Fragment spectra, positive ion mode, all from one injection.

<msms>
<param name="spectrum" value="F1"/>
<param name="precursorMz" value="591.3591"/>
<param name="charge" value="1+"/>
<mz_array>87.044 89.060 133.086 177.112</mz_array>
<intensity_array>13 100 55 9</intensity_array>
<assignment>"C4H7O2+" "C4H9O2+ from *CCOCCO" "" "C8H17O4+ from *CCOCCOCCOCCO"</assignment>
</msms>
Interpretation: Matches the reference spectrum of HO-PEG13-OH. Formula C26H54O14, ion [M+H]+, structure OCCOCCOCCOCCOCCOCCOCCOCCOCCOCCOCCOCCOCCO. Observed at 3.1 min.

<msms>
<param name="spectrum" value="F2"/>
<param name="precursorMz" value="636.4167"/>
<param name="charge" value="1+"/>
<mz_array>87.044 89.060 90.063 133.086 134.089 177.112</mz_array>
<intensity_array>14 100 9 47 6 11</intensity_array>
<assignment>"C4H7O2+" "C4H9O2+" "" "" "" "C8H17O4+"</assignment>
</msms>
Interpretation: Ion C28H62NO14+, likely [M+NH4]+ of C28H58O14; structure open. Likely class: Organooxygen compounds. Estimated probability 0.94. Observed at 3.1 min.
Possible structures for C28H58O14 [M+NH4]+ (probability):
  0.19 CCOCCOCCOCCOCCOCCOCCOCCOCCOCCOCCOCCOCCOCCO
  0.13 OCCOCCOCCOCCOCCOCCOCCCCOCCOCCOCCOCCOCCOCCO (in silico)
  0.68 not listed

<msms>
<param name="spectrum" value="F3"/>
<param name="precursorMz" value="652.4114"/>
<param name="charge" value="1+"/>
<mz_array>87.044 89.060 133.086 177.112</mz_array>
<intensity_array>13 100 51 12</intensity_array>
<assignment>"C4H7O2+" "C4H9O2+" "" "C8H17O4+"</assignment>
</msms>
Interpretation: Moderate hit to HO-PEG14-OH, OCCOCCOCCOCCOCCOCCOCCOCCOCCOCCOCCOCCOCCOCCO; C28H58O15 as [M+NH4]+. The formula is firmer than the structure. Observed at 3.1 min.

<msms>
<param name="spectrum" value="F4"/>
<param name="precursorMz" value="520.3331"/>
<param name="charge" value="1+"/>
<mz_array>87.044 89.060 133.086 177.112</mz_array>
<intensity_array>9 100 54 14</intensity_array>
<assignment>"C4H7O2+" "C4H9O2+ from *CCOCCO" "" "C8H17O4+ from *CCOCCOCCOCCO"</assignment>
</msms>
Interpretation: [M+NH4]+ of undecaethylene glycol (C22H46O12); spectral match. OCCOCCOCCOCCOCCOCCOCCOCCOCCOCCOCCO. Belongs to Organic oxygen compounds / Organooxygen compounds. Observed at 3.2 min.

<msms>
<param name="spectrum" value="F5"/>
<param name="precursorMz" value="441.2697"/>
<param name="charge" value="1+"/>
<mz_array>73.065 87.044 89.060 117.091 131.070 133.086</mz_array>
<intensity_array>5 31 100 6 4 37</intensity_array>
<assignment>"C4H9O+" "C4H7O2+" "C4H9O2+" "C6H13O2+" "C6H11O3+" ""</assignment>
</msms>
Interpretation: The ion is C20H41O10+. Likely class: Organooxygen compounds. Estimated probability 1.00. Observed at 3.2 min.
Possible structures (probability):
  0.20 decaethylene glycol, OCCOCCOCCOCCOCCOCCOCCOCCOCCOCCO as [M+H-H2O]+
  0.10 CCOCCOCCOCCOCCOCCOCCOCCOCCC(=O)OC as [M+H]+
  0.07 C=COCCOCCOCCOCCOCCOCCOCCOCCOCCO as [M+H]+ (in silico)
  0.05 1,4,7,10,13,16,19,22,25,28-decaoxacyclotriacontane, C1COCCOCCOCCOCCOCCOCCOCCOCCOCCO1 as [M+H]+
  0.58 not listed

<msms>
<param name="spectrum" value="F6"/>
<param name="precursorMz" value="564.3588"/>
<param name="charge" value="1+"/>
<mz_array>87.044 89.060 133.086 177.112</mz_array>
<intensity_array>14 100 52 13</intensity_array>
<assignment>"C4H7O2+" "C4H9O2+ from *CCOCCO" "" "C8H17O4+ from *CCOCCOCCOCCO"</assignment>
</msms>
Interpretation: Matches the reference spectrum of dodecaethylene glycol. Formula C24H50O13, ion [M+NH4]+, structure OCCOCCOCCOCCOCCOCCOCCOCCOCCOCCOCCOCCO. Class: Organic oxygen compounds / Organooxygen compounds. Observed at 3.3 min.

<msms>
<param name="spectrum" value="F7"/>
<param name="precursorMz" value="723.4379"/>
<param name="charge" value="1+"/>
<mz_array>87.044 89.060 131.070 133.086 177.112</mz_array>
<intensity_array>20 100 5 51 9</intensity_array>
<assignment>"C4H7O2+" "C4H9O2+ from *CCOCCO" "C6H11O3+" "" "C8H17O4+ from *CCOCCOCCOCCO"</assignment>
</msms>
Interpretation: Best structure, with high confidence: HO-PEG16-OH, OCCOCCOCCOCCOCCOCCOCCOCCOCCOCCOCCOCCOCCOCCOCCOCCO (C32H66O17, [M+H]+). Likely class: Organooxygen compounds. Estimated probability 0.95. Observed at 3.3 min.
Possible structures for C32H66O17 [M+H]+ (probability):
  0.95 HO-PEG16-OH, OCCOCCOCCOCCOCCOCCOCCOCCOCCOCCOCCOCCOCCOCCOCCOCCO
  0.05 not listed

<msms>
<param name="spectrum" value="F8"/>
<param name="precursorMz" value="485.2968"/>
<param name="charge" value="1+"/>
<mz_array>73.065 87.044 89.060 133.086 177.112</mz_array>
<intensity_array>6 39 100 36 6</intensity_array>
<assignment>"C4H9O+" "C4H7O2+" "C4H9O2+" "" "C8H17O4+"</assignment>
</msms>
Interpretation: The ion is C22H45O11+. Estimated probability 0.97. Observed at 3.4 min.

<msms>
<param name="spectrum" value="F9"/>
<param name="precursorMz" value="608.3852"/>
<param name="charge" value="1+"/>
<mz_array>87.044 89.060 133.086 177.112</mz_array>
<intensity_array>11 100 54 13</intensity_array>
<assignment>"C4H7O2+" "C4H9O2+" "" "C8H17O4+"</assignment>
</msms>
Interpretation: Tentative: HO-PEG13-OH (C26H54O14, [M+NH4]+), OCCOCCOCCOCCOCCOCCOCCOCCOCCOCCOCCOCCOCCO, or a close isomer. Observed at 3.4 min.

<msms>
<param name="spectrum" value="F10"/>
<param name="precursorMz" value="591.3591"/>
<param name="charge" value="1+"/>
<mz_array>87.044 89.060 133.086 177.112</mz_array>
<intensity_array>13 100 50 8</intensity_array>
<assignment>"C4H7O2+" "C4H9O2+ from *CCOCCO" "" "C8H17O4+ from *CCOCCOCCOCCO"</assignment>
</msms>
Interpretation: Level 2: HO-PEG13-OH | C26H54O14 | [M+H]+ | OCCOCCOCCOCCOCCOCCOCCOCCOCCOCCOCCOCCOCCO. Observed at 3.5 min.

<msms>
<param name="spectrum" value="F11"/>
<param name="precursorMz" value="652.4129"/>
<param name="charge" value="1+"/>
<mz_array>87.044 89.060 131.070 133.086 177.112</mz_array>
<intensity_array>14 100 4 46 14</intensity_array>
<assignment>"C4H7O2+" "C4H9O2+" "C6H11O3+" "" "C8H17O4+"</assignment>
</msms>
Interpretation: Level 3: C28H58O15 | [M+NH4]+ | HO-PEG14-OH or isomer | O(CCOCCOCCO)CCOCCOCCOCCOCCOCCOCCOCCOCCOCCOCCO. Observed at 3.5 min.

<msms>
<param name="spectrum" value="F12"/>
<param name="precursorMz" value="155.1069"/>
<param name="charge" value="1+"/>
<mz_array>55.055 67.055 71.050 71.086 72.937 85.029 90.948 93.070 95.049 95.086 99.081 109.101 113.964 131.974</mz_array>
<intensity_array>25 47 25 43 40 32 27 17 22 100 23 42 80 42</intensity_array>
<assignment>"C4H7+" "C5H7+ loss of C4H8O2" "C4H7O+ loss of C5H8O" "C5H11+ loss of C4H4O2" "" "C4H5O2+ loss of C5H10" "" "C7H9+ loss of C2H6O2" "C6H7O+ loss of C3H8O" "C7H11+ loss of C2H4O2" "C6H11O+ loss of C3H4O" "C8H13+ loss of CH2O2" "" ""</assignment>
</msms>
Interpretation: The ion is C9H15O2+. Estimated probability 1.00. Observed at 4.0 min.
Possible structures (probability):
  0.10 5-pentyl-3H-furan-2-one, CCCCCC1=CCC(=O)O1 as [M+H]+
  0.06 4-oxononanoic acid, CCCCCC(=O)CCC(=O)O as [M+H-H2O]+
  0.84 not listed

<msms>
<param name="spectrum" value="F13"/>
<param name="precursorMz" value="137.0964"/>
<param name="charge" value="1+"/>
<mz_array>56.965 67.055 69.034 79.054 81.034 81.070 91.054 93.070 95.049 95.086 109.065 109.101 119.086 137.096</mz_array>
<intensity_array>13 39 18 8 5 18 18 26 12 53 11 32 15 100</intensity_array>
<assignment>"" "C5H7+ loss of C4H6O" "C4H5O+ loss of C5H8" "C6H7+ loss of C3H6O" "C5H5O+ loss of C4H8" "C6H9+ loss of C3H4O" "C7H7+ loss of C2H6O" "C7H9+ loss of C2H4O" "C6H7O+ loss of C3H6" "C7H11+ loss of C2H2O" "C7H9O+ loss of C2H4" "C8H13+ loss of CO" "C9H11+ loss of H2O" "C9H13O+ (precursor)"</assignment>
</msms>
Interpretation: The ion is C9H13O+. Estimated probability 1.00. Observed at 4.0 min.

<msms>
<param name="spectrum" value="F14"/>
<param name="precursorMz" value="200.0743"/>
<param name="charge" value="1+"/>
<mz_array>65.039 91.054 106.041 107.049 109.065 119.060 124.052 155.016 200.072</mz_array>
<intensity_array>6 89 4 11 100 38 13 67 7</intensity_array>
<assignment>"C5H5+" "C7H7+" "" "C7H7O+ loss of C2H7NOS" "C7H9O+ loss of C2H5NOS" "" "C7H8O2+•" "C7H7O2S+ loss of C2H7N" "C9H14NO2S+ (precursor)"</assignment>
</msms>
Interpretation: The ion is C9H14NO2S+. Likely class: Benzene and substituted derivatives. Estimated probability 1.00. Observed at 4.1 min.

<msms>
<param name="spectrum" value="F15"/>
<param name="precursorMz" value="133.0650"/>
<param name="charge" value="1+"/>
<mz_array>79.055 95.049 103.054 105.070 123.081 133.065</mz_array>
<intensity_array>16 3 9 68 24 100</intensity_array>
<assignment>"C6H7+ loss of C3H2O" "C6H7O+ loss of C3H2" "C8H7+ loss of CH2O" "C8H9+ loss of CO" "" "C9H9O+ (precursor)"</assignment>
</msms>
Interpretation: The ion is C9H9O+. Likely class: Benzene and substituted derivatives. Estimated probability 1.00. Observed at 4.2 min.

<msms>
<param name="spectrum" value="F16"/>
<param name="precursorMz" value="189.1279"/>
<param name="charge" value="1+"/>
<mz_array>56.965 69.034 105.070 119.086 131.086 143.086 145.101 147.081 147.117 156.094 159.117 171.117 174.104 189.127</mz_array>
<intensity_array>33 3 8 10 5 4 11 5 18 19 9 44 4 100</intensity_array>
<assignment>"" "C4H5O+" "C8H9+ loss of C5H8O" "C9H11+ loss of C4H6O" "C10H11+ loss of C3H6O" "C11H11+ loss of C2H6O" "C11H13+ loss of C2H4O" "C10H11O+ loss of C3H6" "C11H15+ loss of C2H2O" "C12H12+•" "C12H15+ loss of CH2O" "C13H15+ loss of H2O" "" "C13H17O+ (precursor)"</assignment>
</msms>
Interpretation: The ion is C13H17O+. Estimated probability 1.00. Observed at 4.2 min.

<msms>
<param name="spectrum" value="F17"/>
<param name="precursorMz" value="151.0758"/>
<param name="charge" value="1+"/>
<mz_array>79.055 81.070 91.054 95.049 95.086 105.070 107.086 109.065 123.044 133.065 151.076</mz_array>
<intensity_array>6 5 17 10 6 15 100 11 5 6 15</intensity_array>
<assignment>"C6H7+ loss of C3H4O2" "C6H9+ loss of C3H2O2" "C7H7+ loss of C2H4O2" "C6H7O+ loss of C3H4O" "C7H11+ loss of C2O2" "C8H9+ loss of CH2O2" "C8H11+ loss of CO2" "C7H9O+ loss of C2H2O" "C7H7O2+ loss of C2H4" "C9H9O+ loss of H2O" "C9H11O2+ (precursor)"</assignment>
</msms>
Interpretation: Ion C9H11O2+, likely [M+H]+ of C9H10O2; structure open. Likely class: Benzene and substituted derivatives. Estimated probability 0.97. Observed at 4.2 min.
Possible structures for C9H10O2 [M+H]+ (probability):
  0.23 3,4-Dimethylbenzoic acid, Cc1ccc(C(=O)O)cc1C
  0.09 Hydrocinnamic acid, O=C(O)CCc1ccccc1
  0.08 3,5-dimethylbenzoic acid, Cc1cc(C)cc(C(=O)O)c1
  0.07 2,3-dimethylbenzoic acid, Cc1cccc(C(=O)O)c1C
  0.05 2,4-dimethylbenzoic acid, Cc1ccc(C(=O)O)c(C)c1
  0.48 not listed

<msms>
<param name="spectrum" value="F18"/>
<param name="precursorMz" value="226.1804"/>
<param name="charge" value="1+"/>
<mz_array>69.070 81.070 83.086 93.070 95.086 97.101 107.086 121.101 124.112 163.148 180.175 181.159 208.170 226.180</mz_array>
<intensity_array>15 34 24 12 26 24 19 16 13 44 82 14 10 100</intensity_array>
<assignment>"C5H9+" "C6H9+" "C6H11+" "C7H9+" "C7H11+" "C7H13+" "C8H11+" "C9H13+" "C8H14N+" "C12H19+ loss of CH5NO2" "C12H22N+ loss of CH2O2" "C12H21O+ loss of CH3NO" "C13H22NO+ loss of H2O" "C13H24NO2+ (precursor)"</assignment>
</msms>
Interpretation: The ion is C13H24NO2+. Estimated probability 1.00. Observed at 4.4 min.
Possible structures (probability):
  0.09 13-amino-13-oxotridecanoic acid, NC(=O)CCCCCCCCCCCC(=O)O as [M+H-H2O]+ (in silico)
  0.03 azacyclotetradecane-2,14-dione, O=C1CCCCCCCCCCCC(=O)N1 as [M+H]+
  0.03 12-(methylamino)-12-oxododecanoic acid, CNC(=O)CCCCCCCCCCC(=O)O as [M+H-H2O]+
  0.85 not listed

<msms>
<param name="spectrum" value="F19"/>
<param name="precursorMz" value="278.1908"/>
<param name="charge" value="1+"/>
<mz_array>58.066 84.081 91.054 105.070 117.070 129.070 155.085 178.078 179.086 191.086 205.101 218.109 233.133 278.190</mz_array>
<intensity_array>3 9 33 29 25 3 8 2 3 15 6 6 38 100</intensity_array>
<assignment>"C3H8N+ dimethyliminium" "C5H10N+" "C7H7+ benzyl/tropylium" "C8H9+" "C9H9+" "C10H9+" "C12H11+" "" "C14H11+ loss of C6H13N" "C15H11+ loss of C5H13N" "C16H13+ from *C=C1c2ccccc2CCc2ccccc21" "C17H14+•" "C18H17+ loss of C2H7N" "C20H24N+ (precursor)"</assignment>
</msms>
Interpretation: Amitriptyline, C20H23N, [M+H]+, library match (level 2). SMILES CN(C)CCC=C1c2ccccc2CCc2ccccc21. Class: Benzenoids > Dibenzocycloheptenes. Observed at 4.4 min.

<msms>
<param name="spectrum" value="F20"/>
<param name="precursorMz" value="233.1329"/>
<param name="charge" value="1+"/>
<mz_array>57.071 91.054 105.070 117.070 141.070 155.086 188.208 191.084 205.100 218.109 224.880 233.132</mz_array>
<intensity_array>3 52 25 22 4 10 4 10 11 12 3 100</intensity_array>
<assignment>"C4H9+" "C7H7+" "C8H9+" "C9H9+" "C11H9+ loss of C7H8" "C12H11+ loss of C6H6" "" "" "C16H13+ loss of C2H4" "C17H14+•" "" "C18H17+ (precursor)"</assignment>
</msms>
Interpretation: The ion is C18H17+. Estimated probability 1.00. Observed at 4.5 min.

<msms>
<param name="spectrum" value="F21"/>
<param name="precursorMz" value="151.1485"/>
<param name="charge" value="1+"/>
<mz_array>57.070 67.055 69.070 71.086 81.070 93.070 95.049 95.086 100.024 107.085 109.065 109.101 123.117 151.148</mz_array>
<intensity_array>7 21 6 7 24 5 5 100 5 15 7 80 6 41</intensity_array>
<assignment>"C4H9+ loss of C7H10" "C5H7+ loss of C6H12" "C5H9+ loss of C6H10" "C5H11+ loss of C6H8" "C6H9+ loss of C5H10" "C7H9+ loss of C4H10" "" "C7H11+ loss of C4H8" "" "C8H11+ loss of C3H8" "" "C8H13+ loss of C3H6" "C9H15+ loss of C2H4" "C11H19+ (precursor)"</assignment>
</msms>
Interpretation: The ion is C11H19+. Estimated probability 1.00. Observed at 4.5 min.

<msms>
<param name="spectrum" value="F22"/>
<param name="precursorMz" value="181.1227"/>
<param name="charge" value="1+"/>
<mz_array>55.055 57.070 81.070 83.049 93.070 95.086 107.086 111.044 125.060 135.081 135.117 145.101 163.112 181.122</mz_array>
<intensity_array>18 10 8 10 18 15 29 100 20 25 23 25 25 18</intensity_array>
<assignment>"C4H7+" "C4H9+" "C6H9+" "C5H7O+ loss of C6H10O" "C7H9+ loss of C4H8O2" "C7H11+ loss of C4H6O2" "C8H11+ loss of C3H6O2" "C6H7O2+ loss of C5H10" "C7H9O2+ loss of C4H8" "C9H11O+ loss of C2H6O" "C10H15+ loss of CH2O2" "C11H13+ loss of 2 H2O" "C11H15O+ loss of H2O" "C11H17O2+ (precursor)"</assignment>
</msms>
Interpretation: Ion C11H17O2+, likely [M+H]+ of C11H16O2; structure open. Estimated probability 0.85. Observed at 4.6 min.

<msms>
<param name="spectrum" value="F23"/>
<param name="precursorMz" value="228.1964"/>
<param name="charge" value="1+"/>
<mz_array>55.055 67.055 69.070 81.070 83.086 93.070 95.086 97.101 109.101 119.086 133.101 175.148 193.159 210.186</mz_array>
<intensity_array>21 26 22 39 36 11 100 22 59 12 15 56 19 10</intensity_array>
<assignment>"C4H7+" "C5H7+" "C5H9+" "C6H9+" "C6H11+" "C7H9+" "C7H11+" "C7H13+" "C8H13+" "C9H11+" "" "C13H19+ loss of 2 H2O + NH3" "C13H21O+ loss of H2O + NH3" "C13H24NO+ loss of H2O"</assignment>
</msms>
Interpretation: The ion is C13H26NO2+. Likely class: Fatty Acyls. Estimated probability 1.00. Observed at 4.6 min.

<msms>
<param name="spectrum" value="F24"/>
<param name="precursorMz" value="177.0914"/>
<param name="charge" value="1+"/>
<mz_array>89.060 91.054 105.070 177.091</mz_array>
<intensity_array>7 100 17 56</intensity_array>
<assignment>"" "C7H7+ loss of C4H6O2" "C8H9+ loss of C3H4O2" "C11H13O2+ (precursor)"</assignment>
</msms>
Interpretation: The ion is C11H13O2+. Estimated probability 1.00. Observed at 4.6 min.

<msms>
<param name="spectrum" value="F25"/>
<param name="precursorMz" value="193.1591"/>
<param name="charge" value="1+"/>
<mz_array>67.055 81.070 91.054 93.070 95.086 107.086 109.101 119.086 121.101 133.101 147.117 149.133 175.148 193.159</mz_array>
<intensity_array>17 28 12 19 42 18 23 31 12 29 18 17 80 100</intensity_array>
<assignment>"C5H7+" "C6H9+" "C7H7+" "C7H9+" "C7H11+ loss of C6H10O" "C8H11+ loss of C5H10O" "C8H13+ loss of C5H8O" "C9H11+ loss of C4H10O" "C9H13+ loss of C4H8O" "" "C11H15+ loss of C2H6O" "C11H17+ loss of C2H4O" "C13H19+ loss of H2O" "C13H21O+ (precursor)"</assignment>
</msms>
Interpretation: The ion is C13H21O+. Estimated probability 1.00. Observed at 4.7 min.

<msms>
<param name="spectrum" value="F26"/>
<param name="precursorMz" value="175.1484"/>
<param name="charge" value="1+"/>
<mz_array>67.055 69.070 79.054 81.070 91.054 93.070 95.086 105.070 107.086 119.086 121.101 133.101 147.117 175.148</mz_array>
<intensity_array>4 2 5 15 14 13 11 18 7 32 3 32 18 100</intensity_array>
<assignment>"C5H7+" "C5H9+" "C6H7+ loss of C7H12" "C6H9+ loss of C7H10" "C7H7+ loss of C6H12" "C7H9+ loss of C6H10" "C7H11+ loss of C6H8" "C8H9+ loss of C5H10" "C8H11+ loss of C5H8" "C9H11+ loss of C4H8" "C9H13+ loss of C4H6" "" "C11H15+ loss of C2H4" "C13H19+ (precursor)"</assignment>
</msms>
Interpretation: The ion is C13H19+. Possibly formed in the source. Estimated probability 1.00. Observed at 4.7 min.

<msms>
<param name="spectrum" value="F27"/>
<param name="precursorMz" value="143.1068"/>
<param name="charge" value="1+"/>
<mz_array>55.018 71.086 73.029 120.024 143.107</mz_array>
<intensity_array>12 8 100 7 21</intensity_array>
<assignment>"C3H3O+ loss of C5H12O" "C5H11+ loss of C3H4O2" "C3H5O2+ loss of C5H10" "" "C8H15O2+ (precursor)"</assignment>
</msms>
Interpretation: The ion is C8H15O2+. Estimated probability 1.00. Observed at 4.7 min.

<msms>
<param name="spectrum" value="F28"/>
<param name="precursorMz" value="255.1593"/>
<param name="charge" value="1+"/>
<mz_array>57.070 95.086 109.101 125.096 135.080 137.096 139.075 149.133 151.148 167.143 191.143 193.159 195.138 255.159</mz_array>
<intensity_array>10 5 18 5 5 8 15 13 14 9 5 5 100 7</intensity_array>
<assignment>"C4H9+" "C7H11+" "C8H13+" "C8H13O+" "C9H11O+" "C9H13O+" "C8H11O2+" "C11H17+" "C11H19+" "C11H19O+ loss of C3H4O3" "C13H19O+ loss of CH2O2 + H2O" "C13H21O+ loss of CH2O3" "C12H19O2+ loss of C2H4O2" "C14H23O4+ (precursor)"</assignment>
</msms>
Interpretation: The ion is C14H23O4+. Estimated probability 0.99. Observed at 4.8 min.

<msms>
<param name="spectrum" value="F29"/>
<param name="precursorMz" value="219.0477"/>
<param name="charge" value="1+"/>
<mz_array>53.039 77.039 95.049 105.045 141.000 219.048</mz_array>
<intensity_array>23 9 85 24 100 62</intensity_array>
<assignment>"C4H5+" "C6H5+ phenyl" "C6H7O+" "" "C6H5O2S+ from *S(=O)(=O)c1ccccc1" "C12H11O2S+ (precursor)"</assignment>
</msms>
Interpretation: C12H10O2S, seen as [M+H]+. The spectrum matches Diphenylsulfone, O=S(=O)(c1ccccc1)c1ccccc1 (MSI level 2). Stereochemistry is not determined. Class: Benzene and substituted derivatives. Observed at 4.8 min.

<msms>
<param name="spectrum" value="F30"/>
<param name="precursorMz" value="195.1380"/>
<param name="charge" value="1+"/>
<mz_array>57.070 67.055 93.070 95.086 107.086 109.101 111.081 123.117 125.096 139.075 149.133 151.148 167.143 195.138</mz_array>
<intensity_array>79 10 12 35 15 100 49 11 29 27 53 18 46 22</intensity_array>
<assignment>"C4H9+" "C5H7+" "C7H9+" "C7H11+" "C8H11+ loss of C4H8O2" "C8H13+ loss of C4H6O2" "C7H11O+ loss of C5H8O" "C9H15+ loss of C3H4O2" "C8H13O+ loss of C4H6O" "C8H11O2+ loss of C4H8" "C11H17+ loss of CH2O2" "C11H19+ loss of CO2" "C11H19O+ loss of CO" "C12H19O2+ (precursor)"</assignment>
</msms>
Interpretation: The ion is C12H19O2+. Estimated probability 1.00. Observed at 4.8 min.

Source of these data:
Source given for the study: environmental samples
MS platform: Q Exactive
Method: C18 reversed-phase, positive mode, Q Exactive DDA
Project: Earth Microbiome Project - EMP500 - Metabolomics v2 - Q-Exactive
